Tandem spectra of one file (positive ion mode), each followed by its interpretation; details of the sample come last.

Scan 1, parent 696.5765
strong (>30%): 57.0701 [C4H9+] 67.0543 [C5H7+] 81.0698 [C6H9+] 93.0698 [C7H9+] 95.0854 [C7H11+] 195.1377 [C12H19O2+] 423.3101 [C25H43O5+] 451.3412 [C27H47O5+] 467.4091 [C29H55O4+] 479.3722 [C29H51O5+]
medium (5-30%): 71.0855 [C5H11+] 85.1011 [C6H13+] 109.1010 [C8H13+] 507.4034 [C31H55O5+ (loss of C10H23NO2)]
ID: Tentative composition C41H78NO7+. Energy setting: 27.5.

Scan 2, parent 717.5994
strong (>30%): 197.0807 [C10H13O4+]
medium (5-30%): 57.0701 [C4H9+] 67.0543 [C5H7+] 71.0855 [C5H11+] 81.0698 [C6H9+] 85.1011 [C6H13+] 93.0698 [C7H9+] 95.0854 [C7H11+] 107.0853 [C8H11+] 109.1010 [C8H13+] 119.0854 [C9H11+] 121.1010 184.0733 717.5984 [precursor]
ID: Tentative composition C43H82NaO6+. Energy setting: 27.5.

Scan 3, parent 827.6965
strong (>30%): 184.0732
medium (5-30%): 59.0606 [C2H7N2+] 67.0543 [C5H7+] 71.0855 [C5H11+] 79.0541 [C6H7+] 81.0698 [C6H9+] 86.0963 [C5H12N+] 91.0541 [C7H7+] 93.0698 [C7H9+] 95.0855 [C7H11+] 109.1011 [C8H13+] 131.0853 [C10H11+] 197.0807 482.4271
ID: Lipid: SM 43:2;O2 (C48H95N2O6P, [M+H]+). Sum composition; the individual chains are not resolved. Energy setting: 27.5.

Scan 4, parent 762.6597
strong (>30%): 57.0701 [C4H9+] 81.0698 [C6H9+] 95.0854 [C7H11+] 184.0732 495.4402 [C31H59O4+]
medium (5-30%): 67.0543 [C5H7+] 71.0855 [C5H11+] 79.0541 [C6H7+] 83.0854 [C6H11+] 85.1010 [C6H13+] 93.0698 [C7H9+] 109.1011 [C8H13+] 233.1897 [C16H25O+] 489.3958
ID: The ion is best explained as C47H88NO6+. Energy setting: 27.5.

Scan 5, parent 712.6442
strong (>30%): 57.0701 [C4H9+] 71.0855 [C5H11+] 95.0854 [C7H11+] 109.1011 [C8H13+] 439.3780 [C27H51O4+] 467.4092 [C29H55O4+] 495.4402 [C31H59O4+]
medium (5-30%): 67.0543 [C5H7+] 81.0698 [C6H9+] 83.0854 [C6H11+] 85.1011 [C6H13+] 183.1742 [C12H23O+] 468.4121 496.4435
ID: [M+NH4]+ of TG 40:0, C43H82O6 (rule-based lipid annotation). Energy setting: 27.5.

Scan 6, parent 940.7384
strong (>30%): 67.0543 [C5H7+] 79.0541 [C6H7+] 81.0698 [C6H9+] 91.0541 [C7H7+] 93.0698 [C7H9+] 95.0854 [C7H11+] 105.0698 [C8H9+] 109.1010 [C8H13+] 117.0697 [C9H9+] 119.0854 [C9H11+] 129.0697 [C10H9+] 131.0854 [C10H11+] 145.1011 [C11H13+] 595.4711 [C39H63O4+]
ID: Tentative composition C61H98NO6+. Energy setting: 27.5.

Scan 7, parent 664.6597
strong (>30%): 264.2683 [C18H34N+]
medium (5-30%): 57.0701 [C4H9+] 67.0543 [C5H7+] 81.0698 [C6H9+] 91.0541 [C7H7+] 93.0698 [C7H9+] 95.0854 [C7H11+] 109.1011 [C8H13+] 117.0698 [C9H9+] 252.2683 [C17H34N+] 265.2721 282.2787 [C18H36NO+] 411.3097 451.3414
ID: Cer 18:1;O2/25:0, C43H85NO3, [M+H]+; ceramide by its class-specific fragments. Energy setting: 27.5.

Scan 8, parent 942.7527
strong (>30%): 67.0543 [C5H7+] 79.0541 [C6H7+] 81.0698 [C6H9+] 91.0541 [C7H7+] 93.0697 [C7H9+] 95.0853 [C7H11+] 105.0697 [C8H9+] 107.0853 [C8H11+] 119.0854 [C9H11+] 121.1010 131.0854 [C10H11+] 133.1008 [C10H13+] 145.1008 [C11H13+] 337.2729 [C21H37O3+]
ID: Ion C61H100NO6+, likely [M+NH4]+ of C61H96O6; structure open. Class: Glycerolipids. Energy setting: 27.5.
